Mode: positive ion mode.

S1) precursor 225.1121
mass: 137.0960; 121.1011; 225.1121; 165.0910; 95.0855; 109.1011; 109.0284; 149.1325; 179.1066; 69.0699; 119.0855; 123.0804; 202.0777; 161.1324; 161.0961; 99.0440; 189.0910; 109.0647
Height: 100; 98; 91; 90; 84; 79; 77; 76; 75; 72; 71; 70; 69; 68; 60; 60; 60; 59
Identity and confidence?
Composition C12H17O4+; not identified further. Estimated probability 0.99. Eluted at 6.8 min.
Annotated peaks: m/z 69.0699 C5H9+ (C7H8O4 lost); m/z 95.0855 C7H11+ (C5H6O4 lost); m/z 99.0440 C5H7O2+ (C7H10O2 lost); m/z 109.0284 C6H5O2+ (C6H12O2 lost); m/z 109.0647 C7H9O+ (C5H8O3 lost); m/z 109.1011 C8H13+ (C4H4O4 lost); m/z 119.0855 C9H11+ (C3H6O4 lost); m/z 161.0961 C11H13O+ (CH2O2 + H2O lost); m/z 165.0910 C10H13O2+ (C2H4O2 lost); m/z 179.1066 C11H15O2+ (CH2O2 lost); m/z 189.0910 C12H13O2+ (2 H2O lost); m/z 225.1121 precursor

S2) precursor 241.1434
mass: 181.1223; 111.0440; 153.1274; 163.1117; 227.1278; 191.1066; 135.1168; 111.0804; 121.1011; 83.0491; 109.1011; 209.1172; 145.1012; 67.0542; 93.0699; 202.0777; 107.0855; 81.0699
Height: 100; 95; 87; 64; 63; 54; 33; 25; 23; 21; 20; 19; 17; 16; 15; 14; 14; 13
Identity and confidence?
Ion C13H21O4+, likely [M+H]+ of C13H20O4; structure open. Estimated probability 0.71. Eluted at 7.0 min.
Ranked candidates for C13H20O4 [M+H]+: methyl 7-(3-hydroxy-5-oxocyclopenten-1-yl)heptanoate, COC(=O)CCCCCCC1=CC(O)CC1=O (0.09); methyl 7-(2,5-dioxocyclopentyl)heptanoate, COC(=O)CCCCCCC1C(=O)CCC1=O (0.09); methyl 7-(2-methyl-5-oxo-2H-furan-4-yl)heptanoate, COC(=O)CCCCCCC1=CC(C)OC1=O (0.04); methyl 7-(4-hydroxy-5-oxocyclopenten-1-yl)heptanoate, COC(=O)CCCCCCC1=CCC(O)C1=O (0.04); none of these (0.74)
Annotated peaks: m/z 67.0542 C5H7+ (C8H14O4 lost); m/z 81.0699 C6H9+ (C7H12O4 lost); m/z 83.0491 C5H7O+ (C8H14O3 lost); m/z 93.0699 C7H9+ (C6H12O4 lost); m/z 107.0855 C8H11+ (C5H10O4 lost); m/z 109.1011 C8H13+ (C5H8O4 lost); m/z 111.0440 C6H7O2+ (C7H14O2 lost); m/z 111.0804 C7H11O+ (C6H10O3 lost); m/z 135.1168 C10H15+ (C3H6O4 lost); m/z 145.1012 C11H13+ (C2H8O4 lost); m/z 153.1274 C10H17O+ (C3H4O3 lost); m/z 163.1117 C11H15O+ (C2H6O3 lost); m/z 181.1223 C11H17O2+ (C2H4O2 lost); m/z 191.1066 C12H15O2+ (CH6O2 lost); m/z 209.1172 C12H17O3+ (CH4O lost); m/z 227.1278 C12H19O4+ (CH2 lost)

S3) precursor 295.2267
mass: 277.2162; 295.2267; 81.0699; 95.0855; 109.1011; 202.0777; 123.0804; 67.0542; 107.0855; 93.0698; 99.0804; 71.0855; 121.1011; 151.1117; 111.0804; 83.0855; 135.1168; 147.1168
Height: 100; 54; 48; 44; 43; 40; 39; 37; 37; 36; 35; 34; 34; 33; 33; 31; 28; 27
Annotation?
Composition C18H31O3+; not identified further. Estimated probability 1.00. Eluted at 6.9 min.
Annotated peaks: m/z 67.0542 C5H7+; m/z 71.0855 C5H11+; m/z 81.0699 C6H9+; m/z 83.0855 C6H11+; m/z 93.0698 C7H9+; m/z 95.0855 C7H11+; m/z 99.0804 C6H11O+ (C12H20O2 lost); m/z 107.0855 C8H11+ (C10H20O3 lost); m/z 109.1011 C8H13+ (C10H18O3 lost); m/z 111.0804 C7H11O+ (C11H20O2 lost); m/z 135.1168 C10H15+ (C8H16O3 lost); m/z 147.1168 C11H15+ (C7H16O3 lost); m/z 151.1117 C10H15O+ (C8H16O2 lost); m/z 277.2162 C18H29O2+ (H2O lost); m/z 295.2267 precursor

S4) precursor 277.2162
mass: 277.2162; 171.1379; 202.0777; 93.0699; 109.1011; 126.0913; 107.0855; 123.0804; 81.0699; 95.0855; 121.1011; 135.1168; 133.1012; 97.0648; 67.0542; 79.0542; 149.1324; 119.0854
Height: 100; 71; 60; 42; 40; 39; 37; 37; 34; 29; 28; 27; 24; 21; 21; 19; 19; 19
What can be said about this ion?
Composition C18H29O2+; not identified further. Estimated probability 1.00. Possibly an in-source product of S3. Eluted at 6.9 min.
Annotated peaks: m/z 67.0542 C5H7+; m/z 79.0542 C6H7+ (C12H22O2 lost); m/z 81.0699 C6H9+ (C12H20O2 lost); m/z 93.0699 C7H9+ (C11H20O2 lost); m/z 95.0855 C7H11+ (C11H18O2 lost); m/z 97.0648 C6H9O+ (C12H20O lost); m/z 107.0855 C8H11+ (C10H18O2 lost); m/z 109.1011 C8H13+ (C10H16O2 lost); m/z 119.0854 C9H11+ (C9H18O2 lost); m/z 133.1012 C10H13+ (C8H16O2 lost); m/z 135.1168 C10H15+ (C8H14O2 lost); m/z 149.1324 C11H17+ (C7H12O2 lost); m/z 171.1379 C10H19O2+ (C8H10 lost); m/z 277.2162 precursor

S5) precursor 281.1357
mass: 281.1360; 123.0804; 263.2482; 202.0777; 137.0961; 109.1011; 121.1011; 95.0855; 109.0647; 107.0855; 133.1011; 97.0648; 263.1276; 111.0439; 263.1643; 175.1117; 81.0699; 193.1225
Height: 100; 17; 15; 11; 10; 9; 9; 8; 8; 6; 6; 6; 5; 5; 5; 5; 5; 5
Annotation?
Composition C13H22NaO5+; not identified further. Another ion of the same compound would help confirm this. Estimated probability 0.98. Eluted at 7.0 min.
Annotated peaks: m/z 81.0699 C6H9+; m/z 95.0855 C7H11+ (C6H11NaO5 lost); m/z 97.0648 C6H9O+ (C7H13NaO4 lost); m/z 107.0855 C8H11+ (C5H11NaO5 lost); m/z 109.0647 C7H9O+ (C6H13NaO4 lost); m/z 109.1011 C8H13+ (C5H9NaO5 lost); m/z 111.0439 C6H7O2+ (C7H15NaO3 lost); m/z 133.1011 C10H13+ (C3H9NaO5 lost); m/z 175.1117 C12H15O+ (CH7NaO4 lost); m/z 193.1225 C12H17O2+ (CH5NaO3 lost); m/z 281.1360 precursor

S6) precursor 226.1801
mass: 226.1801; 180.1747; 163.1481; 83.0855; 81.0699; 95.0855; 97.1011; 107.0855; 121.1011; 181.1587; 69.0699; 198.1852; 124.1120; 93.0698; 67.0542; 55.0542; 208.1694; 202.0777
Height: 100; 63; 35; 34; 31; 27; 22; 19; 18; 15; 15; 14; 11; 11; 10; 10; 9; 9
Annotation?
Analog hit: FA 13:1;O2 | [M+H-H2O]+ | delta -0.9840 | +HN -O. 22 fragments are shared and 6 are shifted. Ion formula C13H24NO2+. Probably O replaced by NH (such as acid to amide); the site is not known. The scaffold is a hypothesis. Eluted at 6.9 min.
Annotated peaks: m/z 55.0542 C4H7+ (C9H17NO2 lost); m/z 67.0542 C5H7+ (C8H17NO2 lost); m/z 69.0699 C5H9+ (C8H15NO2 lost); m/z 81.0699 C6H9+ (C7H15NO2 lost); m/z 83.0855 C6H11+ (C7H13NO2 lost); m/z 93.0698 C7H9+ (C6H15NO2 lost); m/z 95.0855 C7H11+ (C6H13NO2 lost); m/z 97.1011 C7H13+ (C6H11NO2 lost); m/z 107.0855 C8H11+ (C5H13NO2 lost); m/z 124.1120 C8H14N+ (C5H10O2 lost); m/z 163.1481 C12H19+ (CH5NO2 lost); m/z 180.1747 C12H22N+ (CH2O2 lost); m/z 181.1587 C12H21O+ (CH3NO lost); m/z 226.1801 precursor

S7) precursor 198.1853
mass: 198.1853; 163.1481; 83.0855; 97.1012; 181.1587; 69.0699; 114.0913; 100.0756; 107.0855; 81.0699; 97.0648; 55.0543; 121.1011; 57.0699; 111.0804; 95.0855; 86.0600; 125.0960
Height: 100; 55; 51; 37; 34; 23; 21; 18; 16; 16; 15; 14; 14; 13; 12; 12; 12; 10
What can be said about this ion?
Composition C12H24NO+; not identified further. Estimated probability 1.00. Eluted at 6.8 min.
Annotated peaks: m/z 55.0543 C4H7+ (C8H17NO lost); m/z 57.0699 C4H9+ (C8H15NO lost); m/z 69.0699 C5H9+ (C7H15NO lost); m/z 81.0699 C6H9+ (C6H15NO lost); m/z 83.0855 C6H11+ (C6H13NO lost); m/z 86.0600 C4H8NO+ (C8H16 lost); m/z 95.0855 C7H11+ (C5H13NO lost); m/z 97.0648 C6H9O+ (C6H15N lost); m/z 97.1012 C7H13+ (C5H11NO lost); m/z 100.0756 C5H10NO+ (C7H14 lost); m/z 107.0855 C8H11+ (C4H13NO lost); m/z 111.0804 C7H11O+ (C5H13N lost); m/z 114.0913 C6H12NO+ (C6H12 lost); m/z 163.1481 C12H19+ (H2O + NH3 lost); m/z 181.1587 C12H21O+ (NH3 lost); m/z 198.1853 precursor

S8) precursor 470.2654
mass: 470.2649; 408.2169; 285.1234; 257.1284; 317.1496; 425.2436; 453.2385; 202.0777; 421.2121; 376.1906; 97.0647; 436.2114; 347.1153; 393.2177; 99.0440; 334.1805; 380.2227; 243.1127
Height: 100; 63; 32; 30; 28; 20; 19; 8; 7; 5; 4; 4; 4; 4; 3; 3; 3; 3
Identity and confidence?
Composition C26H36N3O5+; not identified further. Estimated probability 0.92. Eluted at 6.9 min.
Annotated peaks: m/z 97.0647 C6H9O+; m/z 99.0440 C5H7O2+; m/z 243.1127 C14H15N2O2+; m/z 257.1284 C15H17N2O2+; m/z 285.1234 C16H17N2O3+ (C10H19NO2 lost); m/z 317.1496 C17H21N2O4+ (C9H15NO lost); m/z 334.1805 C22H24NO2+ (C4H12N2O3 lost); m/z 376.1906 C24H26NO3+ (C2H10N2O2 lost); m/z 380.2227 C24H30NO3+ (C2H6N2O2 lost); m/z 393.2177 C24H29N2O3+ (C2H7NO2 lost); m/z 408.2169 C25H30NO4+ (CH6N2O lost); m/z 421.2121 C25H29N2O4+ (CH7NO lost); m/z 425.2436 C25H33N2O4+ (CH3NO lost); m/z 453.2385 C26H33N2O5+ (NH3 lost); m/z 470.2649 precursor

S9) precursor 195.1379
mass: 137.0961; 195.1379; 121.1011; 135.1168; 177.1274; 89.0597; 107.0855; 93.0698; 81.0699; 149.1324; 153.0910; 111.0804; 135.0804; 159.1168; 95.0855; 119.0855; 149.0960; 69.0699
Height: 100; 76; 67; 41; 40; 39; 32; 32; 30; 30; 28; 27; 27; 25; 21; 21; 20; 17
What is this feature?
Composition C12H19O2+; not identified further. Estimated probability 1.00. Eluted at 6.9 min.
Annotated peaks: m/z 69.0699 C5H9+ (C7H10O2 lost); m/z 81.0699 C6H9+ (C6H10O2 lost); m/z 93.0698 C7H9+ (C5H10O2 lost); m/z 95.0855 C7H11+ (C5H8O2 lost); m/z 107.0855 C8H11+ (C4H8O2 lost); m/z 111.0804 C7H11O+ (C5H8O lost); m/z 119.0855 C9H11+ (C3H8O2 lost); m/z 135.0804 C9H11O+ (C3H8O lost); m/z 135.1168 C10H15+ (C2H4O2 lost); m/z 149.0960 C10H13O+ (C2H6O lost); m/z 149.1324 C11H17+ (CH2O2 lost); m/z 153.0910 C9H13O2+ (C3H6 lost); m/z 159.1168 C12H15+ (2 H2O lost); m/z 177.1274 C12H17O+ (H2O lost); m/z 195.1379 precursor

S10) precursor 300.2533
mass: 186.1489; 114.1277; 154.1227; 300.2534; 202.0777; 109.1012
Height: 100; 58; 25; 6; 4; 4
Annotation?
Best ion formula, uncertain: C17H34NO3+. Estimated probability 0.86. Eluted at 7.0 min.
Annotated peaks: m/z 109.1012 C8H13+ (C9H21NO3 lost); m/z 114.1277 C7H16N+ (C10H18O3 lost); m/z 154.1227 C9H16NO+ (C8H18O2 lost); m/z 186.1489 C10H20NO2+ (C7H14O lost); m/z 300.2534 precursor

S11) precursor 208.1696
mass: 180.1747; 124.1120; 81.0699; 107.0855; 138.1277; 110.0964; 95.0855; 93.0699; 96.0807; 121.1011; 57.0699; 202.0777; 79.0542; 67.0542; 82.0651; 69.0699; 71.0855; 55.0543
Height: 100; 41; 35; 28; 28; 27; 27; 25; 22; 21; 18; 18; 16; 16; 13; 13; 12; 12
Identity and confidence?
Composition C13H22NO+; not identified further. Estimated probability 0.97. Eluted at 6.8 min.
Annotated peaks: m/z 55.0543 C4H7+ (C9H15NO lost); m/z 57.0699 C4H9+ (C9H13NO lost); m/z 67.0542 C5H7+ (C8H15NO lost); m/z 69.0699 C5H9+ (C8H13NO lost); m/z 71.0855 C5H11+ (C8H11NO lost); m/z 79.0542 C6H7+ (C7H15NO lost); m/z 81.0699 C6H9+ (C7H13NO lost); m/z 82.0651 C5H8N+ (C8H14O lost); m/z 93.0699 C7H9+ (C6H13NO lost); m/z 95.0855 C7H11+ (C6H11NO lost); m/z 96.0807 C6H10N+ (C7H12O lost); m/z 107.0855 C8H11+ (C5H11NO lost); m/z 110.0964 C7H12N+ (C6H10O lost); m/z 124.1120 C8H14N+ (C5H8O lost); m/z 138.1277 C9H16N+ (C4H6O lost); m/z 180.1747 C12H22N+ (CO lost)

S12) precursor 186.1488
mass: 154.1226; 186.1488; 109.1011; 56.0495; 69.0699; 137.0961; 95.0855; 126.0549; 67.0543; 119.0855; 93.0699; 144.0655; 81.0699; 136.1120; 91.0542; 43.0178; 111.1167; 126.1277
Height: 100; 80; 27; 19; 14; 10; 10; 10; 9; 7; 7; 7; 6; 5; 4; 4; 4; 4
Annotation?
Ion C10H20NO2+, likely [M+H]+ of C10H19NO2; structure open. Estimated probability 0.90. Eluted at 7.0 min.
Ranked candidates for C10H19NO2 [M+H]+: methyl 2-[1-(aminomethyl)cyclohexyl]acetate, COC(=O)CC1(CN)CCCCC1 (0.45); none of these (0.55)
Annotated peaks: m/z 56.0495 C3H6N+ (C7H14O2 lost); m/z 67.0543 C5H7+ (C5H13NO2 lost); m/z 69.0699 C5H9+ (C5H11NO2 lost); m/z 81.0699 C6H9+ (C4H11NO2 lost); m/z 91.0542 C7H7+ (C3H13NO2 lost); m/z 93.0699 C7H9+ (C3H11NO2 lost); m/z 95.0855 C7H11+ (C3H9NO2 lost); m/z 109.1011 C8H13+ (C2H7NO2 lost); m/z 119.0855 C9H11+ (CH9NO2 lost); m/z 136.1120 C9H14N+ (CH6O2 lost); m/z 154.1226 C9H16NO+ (CH4O lost); m/z 186.1488 precursor

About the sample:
Source given for the study: environmental samples
Study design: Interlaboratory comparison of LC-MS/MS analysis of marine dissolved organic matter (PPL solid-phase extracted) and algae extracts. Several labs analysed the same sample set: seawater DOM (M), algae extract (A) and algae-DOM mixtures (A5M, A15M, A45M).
Material: algae extract
Method: laboratory 19
Extract: PPL solid-phase extraction
Study: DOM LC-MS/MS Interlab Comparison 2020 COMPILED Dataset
